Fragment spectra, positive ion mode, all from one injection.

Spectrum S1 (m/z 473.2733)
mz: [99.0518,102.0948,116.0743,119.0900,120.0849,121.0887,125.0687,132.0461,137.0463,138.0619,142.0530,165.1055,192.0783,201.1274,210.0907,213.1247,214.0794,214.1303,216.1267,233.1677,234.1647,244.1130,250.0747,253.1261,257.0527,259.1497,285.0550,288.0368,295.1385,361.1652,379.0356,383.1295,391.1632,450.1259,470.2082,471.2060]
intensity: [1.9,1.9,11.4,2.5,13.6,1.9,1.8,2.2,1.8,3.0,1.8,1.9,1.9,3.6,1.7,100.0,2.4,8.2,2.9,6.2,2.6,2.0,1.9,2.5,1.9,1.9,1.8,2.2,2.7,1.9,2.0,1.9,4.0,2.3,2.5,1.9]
ann: [null,null,null,null,null,null,null,null,null,null,null,null,null,null,null,"C10H17N2O3+",null,null,null,"C14H21N2O+",null,null,null,null,null,null,null,null,null,null,null,null,null,null,null,null]
What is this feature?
Ion C25H37N4O5+, likely [M+H]+ of C25H36N4O5; structure open. Retention 3.0 min.
Candidates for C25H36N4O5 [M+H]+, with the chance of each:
Ile-Phe-Pro-Pro, CCC(C)C(N)C(=O)NC(Cc1ccccc1)C(=O)N1CCCC1C(=O)N1CCCC1C(=O)O (0.11)
CCC(C)C(NC(=O)C(N)Cc1ccccc1)C(=O)N1CCCC1C(=O)N1CCCC1C(=O)O (in silico) (0.11)
CC(C)CC(NC(=O)C(N)Cc1ccccc1)C(=O)N1CCCC1C(=O)N1CCCC1C(=O)O (in silico) (0.09)
other (0.69)

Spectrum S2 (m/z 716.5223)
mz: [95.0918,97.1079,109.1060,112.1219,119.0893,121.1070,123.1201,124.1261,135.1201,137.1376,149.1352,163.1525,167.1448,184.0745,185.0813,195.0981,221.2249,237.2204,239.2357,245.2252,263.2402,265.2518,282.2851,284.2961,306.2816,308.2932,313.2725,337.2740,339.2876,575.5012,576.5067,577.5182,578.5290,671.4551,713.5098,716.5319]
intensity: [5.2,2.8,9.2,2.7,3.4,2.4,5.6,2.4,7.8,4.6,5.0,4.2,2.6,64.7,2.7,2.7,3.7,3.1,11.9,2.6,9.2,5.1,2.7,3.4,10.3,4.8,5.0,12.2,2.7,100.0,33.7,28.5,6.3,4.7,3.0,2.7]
ann: [null,null,null,null,null,null,null,null,null,null,null,null,null,"C5H15NO4P+",null,null,null,null,null,null,"C18H31O+",null,null,null,"C20H36NO+",null,null,"C21H37O3+",null,null,null,null,null,null,null,"C39H75NO8P+ precursor"]
What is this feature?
Ion formula C39H75NO8P+; adduct and structure open. Likely class: Glycerophospholipids. Retention 8.1 min.

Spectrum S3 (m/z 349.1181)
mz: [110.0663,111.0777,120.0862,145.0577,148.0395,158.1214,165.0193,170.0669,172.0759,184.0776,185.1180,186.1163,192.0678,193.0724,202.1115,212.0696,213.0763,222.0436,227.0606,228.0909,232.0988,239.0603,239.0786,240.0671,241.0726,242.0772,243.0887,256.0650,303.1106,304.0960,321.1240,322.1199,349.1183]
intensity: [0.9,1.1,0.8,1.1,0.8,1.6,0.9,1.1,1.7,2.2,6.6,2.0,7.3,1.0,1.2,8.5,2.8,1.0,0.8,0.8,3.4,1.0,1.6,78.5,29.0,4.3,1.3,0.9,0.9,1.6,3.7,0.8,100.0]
ann: [null,null,null,null,null,null,null,null,null,null,null,null,"C10H10NO3+",null,null,null,null,null,null,null,null,null,null,"C14H10NO3+",null,null,null,null,null,null,"C19H17N2O3+ (CO lost)",null,"C20H17N2O4+ precursor"]
Best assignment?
Ion C20H17N2O4+, likely [M+H]+ of C20H16N2O4; structure open. Retention 3.2 min.

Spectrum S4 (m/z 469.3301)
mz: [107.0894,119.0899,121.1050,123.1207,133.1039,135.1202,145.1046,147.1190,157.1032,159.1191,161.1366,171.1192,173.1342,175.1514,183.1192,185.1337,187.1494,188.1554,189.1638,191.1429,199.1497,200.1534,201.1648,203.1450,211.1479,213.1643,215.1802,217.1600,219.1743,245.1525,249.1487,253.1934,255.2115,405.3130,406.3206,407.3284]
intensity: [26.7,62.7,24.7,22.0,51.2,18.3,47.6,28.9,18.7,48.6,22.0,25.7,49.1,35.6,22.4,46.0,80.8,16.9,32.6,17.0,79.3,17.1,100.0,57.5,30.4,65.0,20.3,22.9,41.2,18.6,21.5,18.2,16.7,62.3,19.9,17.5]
ann: [null,null,null,null,null,null,null,null,"C12H13+",null,null,null,"C13H17+",null,"C14H15+","C14H17+","C14H19+",null,"C14H21+","C13H19O+","C15H19+",null,"C15H21+","C14H19O+","C16H19+","C16H21+","C16H23+","C15H21O+","C15H23O+",null,"C15H21O3+",null,"C19H27+",null,null,null]
Best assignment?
Ion formula C30H45O4+; adduct and structure open. Likely class: Prenol lipids. Retention 4.5 min.

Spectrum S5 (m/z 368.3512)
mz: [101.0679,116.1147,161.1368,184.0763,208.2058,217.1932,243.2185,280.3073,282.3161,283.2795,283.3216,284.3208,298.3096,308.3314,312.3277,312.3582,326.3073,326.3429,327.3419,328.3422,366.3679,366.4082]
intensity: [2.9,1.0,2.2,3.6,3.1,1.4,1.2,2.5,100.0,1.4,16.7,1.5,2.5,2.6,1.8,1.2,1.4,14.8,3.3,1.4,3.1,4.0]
ann: [null,null,null,null,null,null,null,null,"C19H40N+ (C4H6O2 lost)",null,null,null,null,null,null,null,null,"C21H44NO+ (C2H2O lost)",null,null,null,null]
Which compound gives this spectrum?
Ion formula C23H46NO2+; adduct and structure open. Retention 9.1 min.

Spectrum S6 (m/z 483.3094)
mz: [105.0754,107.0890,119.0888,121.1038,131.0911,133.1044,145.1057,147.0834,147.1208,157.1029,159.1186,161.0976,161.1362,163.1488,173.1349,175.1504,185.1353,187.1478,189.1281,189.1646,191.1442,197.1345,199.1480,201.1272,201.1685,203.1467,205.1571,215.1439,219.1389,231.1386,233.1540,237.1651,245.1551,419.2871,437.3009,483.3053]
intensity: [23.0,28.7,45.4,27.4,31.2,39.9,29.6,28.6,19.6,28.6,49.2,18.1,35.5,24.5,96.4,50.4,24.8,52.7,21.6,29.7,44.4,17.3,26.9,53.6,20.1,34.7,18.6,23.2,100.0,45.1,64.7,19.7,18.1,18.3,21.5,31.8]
ann: [null,null,null,null,null,null,null,null,null,"C12H13+","C12H15+","C11H13O+",null,"C12H19+",null,"C13H19+",null,"C14H19+","C13H17O+","C14H21+","C13H19O+","C15H17+","C15H19+","C14H17O+",null,null,null,"C15H19O+","C14H19O2+","C15H19O2+","C15H21O2+","C18H21+","C16H21O2+",null,null,null]
Which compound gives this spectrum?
Ion formula C30H43O5+; adduct and structure open. Retention 4.6 min.

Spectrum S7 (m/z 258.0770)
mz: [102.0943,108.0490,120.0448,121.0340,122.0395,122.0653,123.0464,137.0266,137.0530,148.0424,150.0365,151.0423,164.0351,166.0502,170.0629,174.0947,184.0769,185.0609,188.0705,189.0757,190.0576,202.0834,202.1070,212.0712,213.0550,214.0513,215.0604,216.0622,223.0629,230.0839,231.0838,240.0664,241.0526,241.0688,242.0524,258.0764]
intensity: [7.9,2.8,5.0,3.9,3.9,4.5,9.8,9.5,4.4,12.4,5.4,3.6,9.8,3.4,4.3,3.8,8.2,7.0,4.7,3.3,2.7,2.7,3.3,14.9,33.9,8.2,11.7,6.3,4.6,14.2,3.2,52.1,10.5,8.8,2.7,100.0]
ann: [null,null,"C7H6NO+",null,null,null,null,null,null,null,null,null,"C8H6NO3+ (C6H6O lost)","C8H8NO3+ (C6H4O lost)",null,null,"C12H10NO+ (C2H2O3 lost)","C12H9O2+ (C2H3NO2 lost)","C11H10NO2+ (C3H2O2 lost)",null,null,null,null,"C13H10NO2+ (CH2O2 lost)","C13H9O3+ (CH3NO lost)","C12H8NO3+ (C2H4O lost)","C12H9NO3+•",null,null,"C13H12NO3+ (CO lost)",null,"C14H10NO3+ (H2O lost)","C14H9O4+ (NH3 lost)",null,null,"C14H12NO4+ precursor"]
What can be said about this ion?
Ion C14H12NO4+, likely [M+H]+ of C14H11NO4; structure open. Retention 3.3 min.
Candidates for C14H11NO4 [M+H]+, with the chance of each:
Clitocybin A, O=C1c2cc(O)cc(O)c2CN1c1ccc(O)cc1 (0.15)
other (0.85)

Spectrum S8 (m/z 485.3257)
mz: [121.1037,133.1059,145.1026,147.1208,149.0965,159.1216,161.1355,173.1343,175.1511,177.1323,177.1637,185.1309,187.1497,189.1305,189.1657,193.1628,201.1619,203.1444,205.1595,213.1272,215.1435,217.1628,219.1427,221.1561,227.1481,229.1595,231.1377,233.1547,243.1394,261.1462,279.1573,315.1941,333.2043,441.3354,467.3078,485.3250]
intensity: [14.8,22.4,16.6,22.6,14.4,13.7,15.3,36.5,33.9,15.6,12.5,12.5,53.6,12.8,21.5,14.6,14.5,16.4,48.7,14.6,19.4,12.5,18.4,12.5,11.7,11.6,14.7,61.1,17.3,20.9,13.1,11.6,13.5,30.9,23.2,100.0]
ann: [null,null,"C11H13+",null,"C10H13O+",null,null,"C13H17+",null,null,"C13H21+",null,"C14H19+",null,"C14H21+",null,null,"C14H19O+","C14H21O+","C15H17O+","C15H19O+",null,null,"C14H21O2+",null,"C16H21O+","C15H19O2+","C15H21O2+","C16H19O2+",null,null,null,null,"C29H45O3+ (CO2 lost)",null,"C30H45O5+ precursor"]
What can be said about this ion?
Ion formula C30H45O5+; adduct and structure open. Retention 5.1 min.

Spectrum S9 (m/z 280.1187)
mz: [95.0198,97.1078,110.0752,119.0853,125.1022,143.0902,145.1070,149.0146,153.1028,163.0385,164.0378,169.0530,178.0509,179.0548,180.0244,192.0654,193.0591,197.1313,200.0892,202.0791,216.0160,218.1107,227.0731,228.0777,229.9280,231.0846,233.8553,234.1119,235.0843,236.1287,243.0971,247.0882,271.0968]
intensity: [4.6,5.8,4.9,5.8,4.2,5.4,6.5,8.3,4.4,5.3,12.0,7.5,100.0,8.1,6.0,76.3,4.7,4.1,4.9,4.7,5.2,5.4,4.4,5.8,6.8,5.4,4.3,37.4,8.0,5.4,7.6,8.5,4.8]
ann: [null,null,null,"C9H11+",null,null,null,null,null,null,null,null,"C9H8NO3+",null,null,"C10H10NO3+ (C4H8O2 lost)",null,null,null,null,null,null,"C14H11O3+ (2 H2O + NH3 lost)",null,null,null,null,"C13H16NO3+ (CH2O2 lost)",null,"C13H18NO3+ (CO2 lost)",null,null,null]
Which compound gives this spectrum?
Ion C14H18NO5+, likely [M+H]+ of C14H17NO5; structure open. Likely class: Carboxylic acids and derivatives. Retention 3.6 min.
Candidates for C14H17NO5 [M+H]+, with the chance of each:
CC(C)CC(C(=O)O)N1Cc2c(O)cc(O)cc2C1=O (in silico) (0.22)
other (0.78)

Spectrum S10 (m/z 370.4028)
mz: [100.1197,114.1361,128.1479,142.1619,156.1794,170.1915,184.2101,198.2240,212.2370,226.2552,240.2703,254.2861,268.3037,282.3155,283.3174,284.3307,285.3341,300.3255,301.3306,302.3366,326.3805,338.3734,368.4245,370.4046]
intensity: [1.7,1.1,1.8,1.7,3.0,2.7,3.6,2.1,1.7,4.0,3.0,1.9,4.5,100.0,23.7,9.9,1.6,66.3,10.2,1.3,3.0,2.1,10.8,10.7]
ann: [null,null,null,null,null,null,null,null,null,null,null,null,null,"C19H40N+ (C5H12O lost)",null,"C19H42N+ (C5H10O lost)",null,"C19H42NO+ (C5H10 lost)",null,null,null,null,null,"C24H52NO+ precursor"]
Identity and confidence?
Ion formula C24H52NO+; adduct and structure open. Likely class: Organonitrogen compounds. Retention 11.3 min.

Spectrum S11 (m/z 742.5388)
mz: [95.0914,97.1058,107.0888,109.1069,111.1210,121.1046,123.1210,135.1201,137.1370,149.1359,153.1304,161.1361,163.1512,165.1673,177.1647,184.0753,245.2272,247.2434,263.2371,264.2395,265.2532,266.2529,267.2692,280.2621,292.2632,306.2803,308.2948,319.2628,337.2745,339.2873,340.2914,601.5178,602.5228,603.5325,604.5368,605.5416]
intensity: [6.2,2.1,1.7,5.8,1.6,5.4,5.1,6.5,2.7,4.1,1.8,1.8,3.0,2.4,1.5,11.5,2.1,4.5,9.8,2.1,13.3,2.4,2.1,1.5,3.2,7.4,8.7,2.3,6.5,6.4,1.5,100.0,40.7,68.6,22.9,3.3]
ann: [null,null,null,null,null,null,null,null,null,null,null,null,null,null,null,null,null,"C18H31+","C18H31O+",null,"C18H33O+",null,null,null,null,"C20H36NO+","C20H38NO+",null,"C21H37O3+",null,null,null,null,null,null,null]
Best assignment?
Ion formula C41H77NO8P+; adduct and structure open. Likely class: Glycerophospholipids. Retention 8.1 min.

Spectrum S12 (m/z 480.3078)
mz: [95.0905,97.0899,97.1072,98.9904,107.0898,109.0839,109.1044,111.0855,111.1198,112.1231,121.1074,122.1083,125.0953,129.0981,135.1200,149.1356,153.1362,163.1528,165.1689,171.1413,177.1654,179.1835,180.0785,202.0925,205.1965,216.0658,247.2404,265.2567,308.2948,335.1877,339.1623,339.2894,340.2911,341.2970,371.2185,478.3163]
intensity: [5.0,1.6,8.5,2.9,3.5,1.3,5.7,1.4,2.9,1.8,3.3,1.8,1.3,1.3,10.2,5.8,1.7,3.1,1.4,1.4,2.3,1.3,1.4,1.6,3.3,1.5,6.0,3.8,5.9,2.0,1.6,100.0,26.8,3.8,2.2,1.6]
ann: [null,null,null,null,null,null,null,null,null,null,null,null,null,null,null,null,null,null,null,null,null,null,null,null,null,null,null,null,"C20H38NO+",null,null,"C21H39O3+",null,null,null,null]
Identity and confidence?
[M+H]+ of LPE 18:1, C23H46NO7P (rule-based lipid annotation). Retention 6.0 min.

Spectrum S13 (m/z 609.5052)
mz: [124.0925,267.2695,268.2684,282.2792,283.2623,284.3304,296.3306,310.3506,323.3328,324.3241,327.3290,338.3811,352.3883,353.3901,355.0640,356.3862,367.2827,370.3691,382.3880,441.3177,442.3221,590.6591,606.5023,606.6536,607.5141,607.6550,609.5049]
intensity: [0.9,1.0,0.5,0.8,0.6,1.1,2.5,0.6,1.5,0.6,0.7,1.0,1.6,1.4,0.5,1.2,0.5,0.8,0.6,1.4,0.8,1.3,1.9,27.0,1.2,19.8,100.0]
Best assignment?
Unassigned. Retention 10.1 min.

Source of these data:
Organism or sample type: Trachymyrmex septentrionalis
Acquired on: impact
Treatment: Trichoderma sp. JKS1921
Extract: dichloromethane-methanol 2:1
Project: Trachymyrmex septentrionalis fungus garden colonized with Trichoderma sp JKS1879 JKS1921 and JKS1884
Keywords: Fungus garden, Trichoderma
